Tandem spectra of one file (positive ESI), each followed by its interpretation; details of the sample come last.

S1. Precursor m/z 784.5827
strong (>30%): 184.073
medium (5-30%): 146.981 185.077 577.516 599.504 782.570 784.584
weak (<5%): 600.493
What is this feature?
Likely formula C44H82NO8P ([M+H]+, ion C44H83NO8P+). Confidence 0.95. RT 47.3 min.

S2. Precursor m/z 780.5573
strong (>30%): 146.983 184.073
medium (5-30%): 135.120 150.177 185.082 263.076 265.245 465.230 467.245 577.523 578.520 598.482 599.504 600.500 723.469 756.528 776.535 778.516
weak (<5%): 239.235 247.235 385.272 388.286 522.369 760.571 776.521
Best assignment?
[M+H]+ of PC 36:5, C44H78NO8P. Confidence 0.91. RT 47.3 min.

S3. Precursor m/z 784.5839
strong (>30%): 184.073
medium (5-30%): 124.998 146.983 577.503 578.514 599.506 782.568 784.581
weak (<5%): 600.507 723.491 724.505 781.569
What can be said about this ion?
Likely formula C44H82NO8P ([M+H]+, ion C44H83NO8P+). Confidence 0.96. RT 47.3 min.

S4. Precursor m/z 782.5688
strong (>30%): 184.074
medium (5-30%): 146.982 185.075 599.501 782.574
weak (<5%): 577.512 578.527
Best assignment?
Composition C42H82NNaO8P+; not identified further. Confidence 0.97. RT 47.3 min.

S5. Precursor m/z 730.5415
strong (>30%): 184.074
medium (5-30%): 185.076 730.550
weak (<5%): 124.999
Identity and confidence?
Composition C40H77NO8P+; not identified further. Confidence 1.00. RT 47.3 min.

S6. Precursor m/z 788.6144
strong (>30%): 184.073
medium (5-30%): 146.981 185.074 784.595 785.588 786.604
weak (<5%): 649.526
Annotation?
Likely formula C44H86NO8P ([M+H]+, ion C44H87NO8P+). Class: Glycerophospholipids. Confidence 0.92. RT 47.6 min.

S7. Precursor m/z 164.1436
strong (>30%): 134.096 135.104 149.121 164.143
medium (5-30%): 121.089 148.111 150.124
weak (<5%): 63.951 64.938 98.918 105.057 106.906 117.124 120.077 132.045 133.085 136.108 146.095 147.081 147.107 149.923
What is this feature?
Likely formula C11H17N ([M+H]+, ion C11H18N+). Confidence 0.97. RT 48.3 min.

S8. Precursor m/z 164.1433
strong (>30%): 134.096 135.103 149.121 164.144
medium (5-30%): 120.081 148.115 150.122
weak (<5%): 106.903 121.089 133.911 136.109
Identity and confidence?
Likely formula C11H17N ([M+H]+, ion C11H18N+). Confidence 0.96. RT 48.9 min.

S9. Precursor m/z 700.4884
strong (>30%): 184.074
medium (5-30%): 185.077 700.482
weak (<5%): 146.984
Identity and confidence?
Likely formula C38H70NO8P ([M+H]+, ion C38H71NO8P+). Confidence 0.94. RT 48.9 min.

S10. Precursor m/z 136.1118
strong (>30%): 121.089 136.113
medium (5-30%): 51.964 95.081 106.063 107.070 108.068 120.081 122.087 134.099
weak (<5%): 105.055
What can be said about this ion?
Composition C9H14N+; not identified further. Confidence 1.00. RT 49.2 min.

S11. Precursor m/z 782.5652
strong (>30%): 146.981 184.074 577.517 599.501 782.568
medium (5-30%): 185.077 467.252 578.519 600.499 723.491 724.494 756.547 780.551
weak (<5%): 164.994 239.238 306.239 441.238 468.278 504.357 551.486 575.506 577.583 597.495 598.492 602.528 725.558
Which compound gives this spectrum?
Composition C42H82NNaO8P+; not identified further. Confidence 0.97. RT 49.5 min.

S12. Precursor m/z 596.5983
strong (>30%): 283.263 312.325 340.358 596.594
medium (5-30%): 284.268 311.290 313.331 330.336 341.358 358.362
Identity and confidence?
Composition C38H78NO3+; not identified further. Class: Fatty Acyls. Confidence 1.00. RT 51.0 min.

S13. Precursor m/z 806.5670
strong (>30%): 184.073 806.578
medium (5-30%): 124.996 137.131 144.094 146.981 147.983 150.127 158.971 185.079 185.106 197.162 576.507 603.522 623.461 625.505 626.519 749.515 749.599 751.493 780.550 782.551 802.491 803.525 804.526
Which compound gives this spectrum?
Likely formula C46H80NO8P ([M+H]+, ion C46H81NO8P+). Confidence 0.99. RT 52.1 min.

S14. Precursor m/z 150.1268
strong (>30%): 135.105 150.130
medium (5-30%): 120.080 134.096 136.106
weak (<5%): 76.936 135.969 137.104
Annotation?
Composition C10H16N+; not identified further. Class: Pyridines and derivatives. Confidence 1.00. RT 54.4 min.

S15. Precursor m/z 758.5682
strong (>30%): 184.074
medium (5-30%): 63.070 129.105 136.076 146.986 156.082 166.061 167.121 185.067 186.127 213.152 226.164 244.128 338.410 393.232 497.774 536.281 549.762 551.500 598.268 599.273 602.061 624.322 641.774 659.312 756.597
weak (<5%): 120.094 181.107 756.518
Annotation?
Likely formula C42H80NO8P ([M+H]+, ion C42H81NO8P+). Confidence 0.95. RT 56.2 min.

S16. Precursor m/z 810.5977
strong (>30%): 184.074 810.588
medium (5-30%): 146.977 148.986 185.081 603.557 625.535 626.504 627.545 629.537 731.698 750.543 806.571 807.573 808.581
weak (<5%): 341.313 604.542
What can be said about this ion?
Likely formula C46H84NO8P ([M+H]+, ion C46H85NO8P+). Confidence 0.99. RT 56.7 min.

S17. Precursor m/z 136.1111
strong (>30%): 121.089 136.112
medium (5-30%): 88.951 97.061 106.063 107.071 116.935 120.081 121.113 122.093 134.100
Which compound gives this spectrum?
Composition C9H14N+; not identified further. Confidence 0.92. RT 57.0 min.

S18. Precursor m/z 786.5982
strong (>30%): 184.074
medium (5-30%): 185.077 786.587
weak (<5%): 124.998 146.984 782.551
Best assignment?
Composition C44H85NO8P+; not identified further. Confidence 0.96. RT 57.3 min.

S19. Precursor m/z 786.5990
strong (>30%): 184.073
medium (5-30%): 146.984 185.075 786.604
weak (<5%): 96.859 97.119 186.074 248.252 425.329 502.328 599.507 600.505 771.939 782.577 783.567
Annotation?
Composition C44H85NO8P+; not identified further. Confidence 1.00. RT 57.3 min.

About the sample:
Sample origin: Homo sapiens
Mass spectrometer: maXis
Study design: Metabolomics of human cystic fibrosis lung tissue samples analysed by mass spectrometry.
Run details: clinical group: cystic fibrosis; method: maXis instrument; material: lung tissue
Dataset: CysticFibrosis LungTissue
